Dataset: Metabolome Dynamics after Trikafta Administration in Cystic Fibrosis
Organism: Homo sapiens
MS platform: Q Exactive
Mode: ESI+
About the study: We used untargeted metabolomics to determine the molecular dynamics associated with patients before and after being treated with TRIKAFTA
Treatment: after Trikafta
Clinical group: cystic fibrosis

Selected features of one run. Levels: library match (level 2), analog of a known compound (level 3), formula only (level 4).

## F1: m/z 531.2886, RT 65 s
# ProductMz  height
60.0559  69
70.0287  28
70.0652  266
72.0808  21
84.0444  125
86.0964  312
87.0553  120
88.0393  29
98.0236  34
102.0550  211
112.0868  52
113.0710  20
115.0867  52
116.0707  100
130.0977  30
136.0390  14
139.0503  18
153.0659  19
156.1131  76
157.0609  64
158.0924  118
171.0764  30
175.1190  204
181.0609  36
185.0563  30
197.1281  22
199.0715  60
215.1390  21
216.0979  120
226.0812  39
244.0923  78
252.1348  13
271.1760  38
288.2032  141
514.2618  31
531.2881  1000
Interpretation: Likely formula C21H38N8O8 ([M+H]+, ion C21H39N8O8+). Likely class: Polypeptides.
Possible structures for C21H38N8O8 [M+H]+ (probability): CC(C)CC(NC(=O)C(CCC(=O)O)NC(=O)C(N)CC(N)=O)C(=O)NC(CCCNC(=N)N)C(=O)O (in silico), p=0.15; CCC(C)C(NC(=O)C(CCC(=O)O)NC(=O)C(N)CC(N)=O)C(=O)NC(CCCNC(=N)N)C(=O)O (in silico), p=0.05; none of these, p=0.80
Peak formulas, by exact mass: 70.0287: C3H4NO+; 70.0652: C4H8N+; 72.0808: C4H10N+; 84.0444: C4H6NO+; 86.0964: C5H12N+; 87.0553: C3H7N2O+; 88.0393: C3H6NO2+; 98.0236: C4H4NO2+; 102.0550: C4H8NO2+; 112.0868: C5H10N3+; 113.0710: C5H9N2O+; 115.0867: C5H11N2O+; 116.0707: C5H10NO2+; 130.0977: C5H12N3O+; 136.0390: C7H6NO2+; 139.0503: C6H7N2O2+; 153.0659: C7H9N2O2+; 156.1131: C7H14N3O+; 157.0609: C6H9N2O3+; 158.0924: C6H12N3O2+; 171.0764: C7H11N2O3+; 175.1190: C6H15N4O2+; 181.0609: C8H9N2O3+; 197.1281: C10H17N2O2+; 199.0715: C8H11N2O4+; 215.1390: C10H19N2O3+; 216.0979: C8H14N3O4+; 244.0923: C9H14N3O5+; 252.1348: C12H18N3O3+; 271.1760: C12H23N4O3+; 288.2032: C12H26N5O3+; 514.2618: C21H36N7O8+ (loss of NH3); 531.2881: C21H39N8O8+ (precursor)

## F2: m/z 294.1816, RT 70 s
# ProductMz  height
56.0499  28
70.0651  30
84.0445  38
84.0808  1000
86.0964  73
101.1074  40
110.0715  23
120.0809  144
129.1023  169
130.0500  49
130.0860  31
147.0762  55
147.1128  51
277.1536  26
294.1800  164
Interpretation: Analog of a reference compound (NCCCCC(NC(=O)Cc1ccccc1)C(=O)O); mass difference +29.0265, +CH3N. 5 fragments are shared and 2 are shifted. Formula C15H23N3O3, [M+H]+. The formula is firmer than the structure.
Peak formulas, by exact mass: 56.0499: C3H6N+; 84.0808: C5H10N+; 101.1074: C5H13N2+ (loss of C10H11NO3); 120.0809: C8H10N+ (loss of C7H14N2O3); 129.1023: C6H13N2O+ (loss of C9H11NO2); 130.0860: C6H12NO2+ (loss of C9H12N2O); 147.1128: C6H15N2O2+ (loss of C9H9NO); 277.1536: C15H21N2O3+ (loss of NH3); 294.1800: C15H24N3O3+ (precursor)

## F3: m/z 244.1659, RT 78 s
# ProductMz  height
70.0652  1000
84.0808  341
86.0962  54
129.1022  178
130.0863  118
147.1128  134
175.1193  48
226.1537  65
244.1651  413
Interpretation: Ion formula C11H22N3O3+; adduct and structure open. Likely class: Carboxylic acids and derivatives.
Peak formulas, by exact mass: 70.0652: C4H8N+ (loss of C7H14N2O3); 84.0808: C5H10N+ (loss of C6H12N2O3); 86.0962: C5H12N+ (loss of C6H10N2O3); 129.1022: C6H13N2O+ (loss of C5H9NO2); 130.0863: C6H12NO2+ (loss of C5H10N2O); 147.1128: C6H15N2O2+ (loss of C5H7NO); 244.1651: C11H22N3O3+ (precursor)

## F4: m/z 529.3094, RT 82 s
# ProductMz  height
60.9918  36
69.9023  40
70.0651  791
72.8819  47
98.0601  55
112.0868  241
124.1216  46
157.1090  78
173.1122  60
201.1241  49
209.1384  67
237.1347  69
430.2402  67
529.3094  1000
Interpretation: Likely formula C22H40N8O7 ([M+H]+, ion C22H41N8O7+). Likely class: Polypeptides.
Possible structures for C22H40N8O7 [M+H]+ (probability): CC(C)C(NC(=O)C(NC(=O)CNC(=O)C1CCCN1C(=O)C(N)CCCNC(=N)N)C(C)O)C(=O)O (in silico), p=0.11; none of these, p=0.89
Peak formulas, by exact mass: 60.9918: CHO3+; 70.0651: C4H8N+; 98.0601: C5H8NO+; 112.0868: C5H10N3+; 157.1090: C6H13N4O+; 201.1241: C9H17N2O3+; 209.1384: C9H21O5+; 237.1347: C11H17N4O2+; 430.2402: C17H32N7O6+ (loss of C5H9NO); 529.3094: C22H41N8O7+ (precursor)

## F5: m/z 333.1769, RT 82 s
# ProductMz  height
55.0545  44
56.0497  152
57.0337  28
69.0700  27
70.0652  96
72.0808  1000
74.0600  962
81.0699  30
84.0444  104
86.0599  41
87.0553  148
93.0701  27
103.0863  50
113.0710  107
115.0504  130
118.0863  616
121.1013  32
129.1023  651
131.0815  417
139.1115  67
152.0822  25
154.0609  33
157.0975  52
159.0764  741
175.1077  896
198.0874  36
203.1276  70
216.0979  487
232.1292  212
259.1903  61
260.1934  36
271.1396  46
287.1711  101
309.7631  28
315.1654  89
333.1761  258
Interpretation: Likely formula C13H24N4O6 ([M+H]+, ion C13H25N4O6+). Likely class: Polypeptides.
Possible structures for C13H24N4O6 [M+H]+ (probability): CC(C)C(NC(=O)CNC(=O)CNC(=O)C(N)C(C)O)C(=O)O (in silico), p=0.23; none of these, p=0.77
Peak formulas, by exact mass: 55.0545: C4H7+; 56.0497: C3H6N+; 70.0652: C4H8N+; 72.0808: C4H10N+; 74.0600: C3H8NO+; 84.0444: C4H6NO+; 86.0599: C4H8NO+; 87.0553: C3H7N2O+; 103.0863: C4H11N2O+; 113.0710: C5H9N2O+; 115.0504: C4H7N2O2+; 118.0863: C5H12NO2+; 129.1023: C6H13N2O+; 131.0815: C5H11N2O2+; 139.1115: C9H15O+ (loss of C4H10N4O5); 157.0975: C7H13N2O2+ (loss of C6H12N2O4); 159.0764: C6H11N2O3+ (loss of C7H14N2O3); 175.1077: C7H15N2O3+ (loss of C6H10N2O3); 203.1276: C10H19O4+ (loss of C3H6N4O2); 216.0979: C8H14N3O4+ (loss of C5H11NO2); 232.1292: C9H18N3O4+ (loss of C4H7NO2); 271.1396: C11H19N4O4+ (loss of C2H6O2); 287.1711: C12H23N4O4+ (loss of CH2O2); 315.1654: C13H23N4O5+ (loss of H2O); 333.1761: C13H25N4O6+ (precursor)

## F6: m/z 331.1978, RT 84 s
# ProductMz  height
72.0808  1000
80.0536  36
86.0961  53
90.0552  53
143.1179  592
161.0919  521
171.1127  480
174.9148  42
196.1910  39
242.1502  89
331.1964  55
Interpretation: Likely formula C14H26N4O5 ([M+H]+, ion C14H27N4O5+). Likely class: Polypeptides.
Possible structures for C14H26N4O5 [M+H]+ (probability): CC(N)C(=O)NC(C(=O)NC(C)C(=O)NC(C)C(=O)O)C(C)C (in silico), p=0.20; CC(NC(=O)C(C)NC(=O)C(C)NC(=O)C(N)C(C)C)C(=O)O (in silico), p=0.03; none of these, p=0.77
Peak formulas, by exact mass: 72.0808: C4H10N+; 86.0961: C5H12N+; 90.0552: C3H8NO2+; 143.1179: C7H15N2O+ (loss of C7H12N2O4); 161.0919: C6H13N2O3+ (loss of C8H14N2O2); 171.1127: C8H15N2O2+ (loss of C6H12N2O3); 242.1502: C11H20N3O3+ (loss of C3H7NO2); 331.1964: C14H27N4O5+ (precursor)

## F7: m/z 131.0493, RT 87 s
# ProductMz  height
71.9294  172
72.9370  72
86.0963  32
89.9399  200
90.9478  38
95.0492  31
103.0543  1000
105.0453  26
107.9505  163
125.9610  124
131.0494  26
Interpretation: Cinnamic acid, C9H8O2, [M+H-H2O]+, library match (level 2). SMILES O=C(O)C=Cc1ccccc1. Belongs to Cinnamic acids and derivatives.
Peak formulas, by exact mass: 103.0543: C8H7+ (loss of CO); 131.0494: C9H7O+ (precursor)

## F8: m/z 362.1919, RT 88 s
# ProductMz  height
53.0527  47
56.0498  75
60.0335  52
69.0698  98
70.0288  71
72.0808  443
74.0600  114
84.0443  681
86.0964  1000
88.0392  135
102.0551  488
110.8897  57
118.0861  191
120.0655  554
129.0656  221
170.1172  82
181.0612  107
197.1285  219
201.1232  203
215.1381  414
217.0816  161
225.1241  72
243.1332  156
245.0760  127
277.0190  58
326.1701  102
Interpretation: Likely formula C15H27N3O7 ([M+H]+, ion C15H28N3O7+). Likely class: Polypeptides.
Possible structures for C15H27N3O7 [M+H]+ (probability): Ile-Glu-Thr, CCC(C)C(N)C(=O)NC(CCC(=O)O)C(=O)NC(C(=O)O)C(C)O, p=0.25; Leu-Glu-Thr, CC(C)CC(N)C(=O)NC(CCC(=O)O)C(=O)NC(C(=O)O)C(C)O, p=0.05; none of these, p=0.70
Peak formulas, by exact mass: 56.0498: C3H6N+; 69.0698: C5H9+; 70.0288: C3H4NO+; 72.0808: C4H10N+; 74.0600: C3H8NO+; 84.0443: C4H6NO+; 86.0964: C5H12N+; 88.0392: C3H6NO2+; 102.0551: C4H8NO2+; 118.0861: C5H12NO2+; 120.0655: C4H10NO3+; 129.0656: C5H9N2O2+; 170.1172: C9H16NO2+ (loss of C6H12N2O5); 181.0612: C8H9N2O3+ (loss of C7H19NO4); 197.1285: C10H17N2O2+ (loss of C5H11NO5); 201.1232: C9H17N2O3+ (loss of C6H11NO4); 215.1381: C10H19N2O3+ (loss of C5H9NO4); 217.0816: C8H13N2O5+ (loss of C7H15NO2); 225.1241: C11H17N2O3+ (loss of C4H11NO4); 243.1332: C11H19N2O4+ (loss of C4H9NO3); 245.0760: C9H13N2O6+ (loss of C6H15NO); 326.1701: C15H24N3O5+ (loss of 2 H2O)

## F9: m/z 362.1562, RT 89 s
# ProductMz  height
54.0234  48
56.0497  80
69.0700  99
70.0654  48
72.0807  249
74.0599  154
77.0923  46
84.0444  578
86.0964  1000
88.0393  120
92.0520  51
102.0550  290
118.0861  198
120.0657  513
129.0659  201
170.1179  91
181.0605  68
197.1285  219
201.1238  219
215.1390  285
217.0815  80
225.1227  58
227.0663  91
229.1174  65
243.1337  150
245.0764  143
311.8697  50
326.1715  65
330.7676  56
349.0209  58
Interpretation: Likely formula C14H23N3O8 ([M+H]+, ion C14H24N3O8+).
Peak formulas, by exact mass: 56.0497: C3H6N+; 69.0700: C5H9+; 70.0654: C4H8N+; 72.0807: C4H10N+; 74.0599: C3H8NO+; 84.0444: C4H6NO+; 86.0964: C5H12N+; 88.0393: C3H6NO2+; 102.0550: C4H8NO2+; 118.0861: C5H12NO2+; 120.0657: C4H10NO3+; 129.0659: C5H9N2O2+; 170.1179: C9H16NO2+ (loss of C5H8N2O6); 181.0605: C8H9N2O3+ (loss of C6H15NO5); 197.1285: C10H17N2O2+ (loss of C4H7NO6); 201.1238: C9H17N2O3+ (loss of C5H7NO5); 215.1390: C10H19N2O3+ (loss of C4H5NO5); 217.0815: C8H13N2O5+ (loss of C6H11NO3); 225.1227: C11H17N2O3+ (loss of C3H7NO5); 227.0663: C9H11N2O5+ (loss of C5H13NO3); 229.1174: C10H17N2O4+ (loss of C4H7NO4); 243.1337: C11H19N2O4+ (loss of C3H5NO4); 245.0764: C9H13N2O6+ (loss of C5H11NO2)

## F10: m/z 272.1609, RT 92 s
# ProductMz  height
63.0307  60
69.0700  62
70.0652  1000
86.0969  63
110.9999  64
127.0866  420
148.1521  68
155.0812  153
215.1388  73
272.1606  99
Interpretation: Likely formula C12H21N3O4 ([M+H]+, ion C12H22N3O4+).
Possible structures for C12H21N3O4 [M+H]+ (probability): Gly-Pro-Val, CC(C)C(NC(=O)C1CCCN1C(=O)CN)C(=O)O, p=0.32; none of these, p=0.68
Peak formulas, by exact mass: 69.0700: C5H9+; 70.0652: C4H8N+; 86.0969: C5H12N+ (loss of C7H10N2O4); 127.0866: C6H11N2O+ (loss of C6H11NO3); 155.0812: C7H11N2O2+ (loss of C5H11NO2); 215.1388: C10H19N2O3+ (loss of C2H3NO); 272.1606: C12H22N3O4+ (precursor)

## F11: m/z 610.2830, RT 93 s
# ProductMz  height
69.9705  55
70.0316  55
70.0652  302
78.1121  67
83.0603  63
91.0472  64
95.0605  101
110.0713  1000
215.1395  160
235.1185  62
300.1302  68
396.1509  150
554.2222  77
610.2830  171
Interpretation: Likely formula C26H39N7O10 ([M+H]+, ion C26H40N7O10+). Likely class: Polypeptides.
Possible structures for C26H39N7O10 [M+H]+ (probability): CC(C)C(NC(=O)C1CCCN1C(=O)C(Cc1cnc[nH]1)NC(=O)C(CCC(=O)O)NC(=O)C(N)CCC(=O)O)C(=O)O (in silico), p=0.20; none of these, p=0.80
Peak formulas, by exact mass: 70.0652: C4H8N+; 83.0603: C4H7N2+; 95.0605: C5H7N2+; 110.0713: C5H8N3+; 215.1395: C10H19N2O3+; 300.1302: C11H18N5O5+; 396.1509: C16H22N5O7+; 554.2222: C22H32N7O10+ (loss of C4H8); 610.2830: C26H40N7O10+ (precursor)

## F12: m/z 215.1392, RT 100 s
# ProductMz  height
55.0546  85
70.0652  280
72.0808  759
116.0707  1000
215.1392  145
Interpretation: Ion formula C10H19N2O3+; adduct and structure open. Likely class: Carboxylic acids and derivatives.
Peak formulas, by exact mass: 55.0546: C4H7+ (loss of C6H12N2O3); 70.0652: C4H8N+ (loss of C6H11NO3); 72.0808: C4H10N+ (loss of C6H9NO3); 116.0707: C5H10NO2+ (loss of C5H9NO); 215.1392: C10H19N2O3+ (precursor)

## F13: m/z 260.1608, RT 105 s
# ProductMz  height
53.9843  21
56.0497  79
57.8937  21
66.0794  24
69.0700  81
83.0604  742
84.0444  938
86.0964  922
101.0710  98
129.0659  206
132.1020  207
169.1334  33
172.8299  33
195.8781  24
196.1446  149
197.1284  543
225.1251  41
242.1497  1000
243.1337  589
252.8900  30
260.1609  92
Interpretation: Likely formula C11H21N3O4 ([M+H]+, ion C11H22N3O4+). Likely class: Carboxylic acids and derivatives.
Possible structures for C11H21N3O4 [M+H]+ (probability): Gln-Ile, CCC(C)C(NC(=O)C(N)CCC(N)=O)C(=O)O, p=0.10; Gln-Leu, CC(C)CC(NC(=O)C(N)CCC(N)=O)C(=O)O, p=0.06; none of these, p=0.84
Peak formulas, by exact mass: 56.0497: C3H6N+; 69.0700: C5H9+ (loss of C6H13N3O4); 83.0604: C4H7N2+ (loss of C7H15NO4); 84.0444: C4H6NO+ (loss of C7H16N2O3); 86.0964: C5H12N+ (loss of C6H10N2O4); 101.0710: C4H9N2O+ (loss of C7H13NO3); 129.0659: C5H9N2O2+ (loss of C6H13NO2); 132.1020: C6H14NO2+ (loss of C5H8N2O2); 196.1446: C10H18N3O+ (loss of CH2O2 + H2O); 197.1284: C10H17N2O2+ (loss of CH5NO2); 242.1497: C11H20N3O3+ (loss of H2O); 243.1337: C11H19N2O4+ (loss of NH3); 260.1609: C11H22N3O4+ (precursor)

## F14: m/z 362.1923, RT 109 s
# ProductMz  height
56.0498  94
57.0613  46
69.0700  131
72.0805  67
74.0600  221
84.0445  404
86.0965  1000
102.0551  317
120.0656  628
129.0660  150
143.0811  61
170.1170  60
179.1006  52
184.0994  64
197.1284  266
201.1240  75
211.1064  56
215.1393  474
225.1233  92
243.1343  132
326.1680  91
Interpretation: Likely formula C15H27N3O7 ([M+H]+, ion C15H28N3O7+). Likely class: Polypeptides.
Possible structures for C15H27N3O7 [M+H]+ (probability): Ile-Glu-Thr, CCC(C)C(N)C(=O)NC(CCC(=O)O)C(=O)NC(C(=O)O)C(C)O, p=0.25; Leu-Glu-Thr, CC(C)CC(N)C(=O)NC(CCC(=O)O)C(=O)NC(C(=O)O)C(C)O, p=0.05; none of these, p=0.70
Peak formulas, by exact mass: 56.0498: C3H6N+; 69.0700: C5H9+; 72.0805: C4H10N+; 74.0600: C3H8NO+; 84.0445: C4H6NO+; 86.0965: C5H12N+; 102.0551: C4H8NO2+; 120.0656: C4H10NO3+; 129.0660: C5H9N2O2+; 143.0811: C6H11N2O2+; 170.1170: C9H16NO2+ (loss of C6H12N2O5); 197.1284: C10H17N2O2+ (loss of C5H11NO5); 201.1240: C9H17N2O3+ (loss of C6H11NO4); 215.1393: C10H19N2O3+ (loss of C5H9NO4); 225.1233: C11H17N2O3+ (loss of C4H11NO4); 243.1343: C11H19N2O4+ (loss of C4H9NO3)

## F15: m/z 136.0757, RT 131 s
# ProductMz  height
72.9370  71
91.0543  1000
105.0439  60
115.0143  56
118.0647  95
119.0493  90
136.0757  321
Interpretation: Ion formula C8H10NO+; adduct and structure open. Likely class: Benzene and substituted derivatives. Possibly formed in the source.
Peak formulas, by exact mass: 91.0543: C7H7+ (loss of CH3NO); 118.0647: C8H8N+ (loss of H2O); 119.0493: C8H7O+ (loss of NH3); 136.0757: C8H10NO+ (precursor)

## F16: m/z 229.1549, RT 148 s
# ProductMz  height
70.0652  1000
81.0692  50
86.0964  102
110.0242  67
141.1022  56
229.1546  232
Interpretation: Likely formula C11H20N2O3 ([M+H]+, ion C11H21N2O3+). Likely class: Carboxylic acids and derivatives.
Possible structures for C11H20N2O3 [M+H]+ (probability): Pro-ile, CCC(C)C(NC(=O)C1CCCN1)C(=O)O, p=0.35; 3,3-dimethyl-2-(pyrrolidine-2-carbonylamino)butanoic acid, CC(C)(C)C(NC(=O)C1CCCN1)C(=O)O, p=0.03; none of these, p=0.62
Peak formulas, by exact mass: 70.0652: C4H8N+ (loss of C7H13NO3); 81.0692: C6H9+ (loss of C5H12N2O3); 86.0964: C5H12N+ (loss of C6H9NO3); 110.0242: C5H4NO2+ (loss of C6H17NO); 141.1022: C7H13N2O+ (loss of C4H8O2); 229.1546: C11H21N2O3+ (precursor)

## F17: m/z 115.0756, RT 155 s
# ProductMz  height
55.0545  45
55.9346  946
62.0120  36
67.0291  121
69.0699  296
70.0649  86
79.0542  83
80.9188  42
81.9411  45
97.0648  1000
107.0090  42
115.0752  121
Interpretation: Likely formula C6H10O2 ([M+H]+, ion C6H11O2+).
Possible structures for C6H10O2 [M+H]+ (probability): Hexane-2,5-dione, CC(=O)CCC(C)=O, p=0.23; 5-Hexanolide, CC1CCCC(=O)O1, p=0.08; 2-hydroxycyclohexan-1-one, O=C1CCCCC1O, p=0.07; 3-hydroxycyclohexanone, O=C1CCCC(O)C1, p=0.04; none of these, p=0.58
Peak formulas, by exact mass: 55.0545: C4H7+ (loss of C2H4O2); 69.0699: C5H9+ (loss of CH2O2); 79.0542: C6H7+ (loss of 2 H2O); 97.0648: C6H9O+ (loss of H2O); 115.0752: C6H11O2+ (precursor)

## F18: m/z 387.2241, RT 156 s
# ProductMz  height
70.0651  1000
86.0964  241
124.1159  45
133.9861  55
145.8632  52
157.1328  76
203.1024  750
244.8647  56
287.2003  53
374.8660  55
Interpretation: Likely formula C17H30N4O6 ([M+H]+, ion C17H31N4O6+). Likely class: Polypeptides.
Peak formulas, by exact mass: 70.0651: C4H8N+; 86.0964: C5H12N+; 157.1328: C8H17N2O+; 203.1024: C8H15N2O4+ (loss of C9H16N2O2)
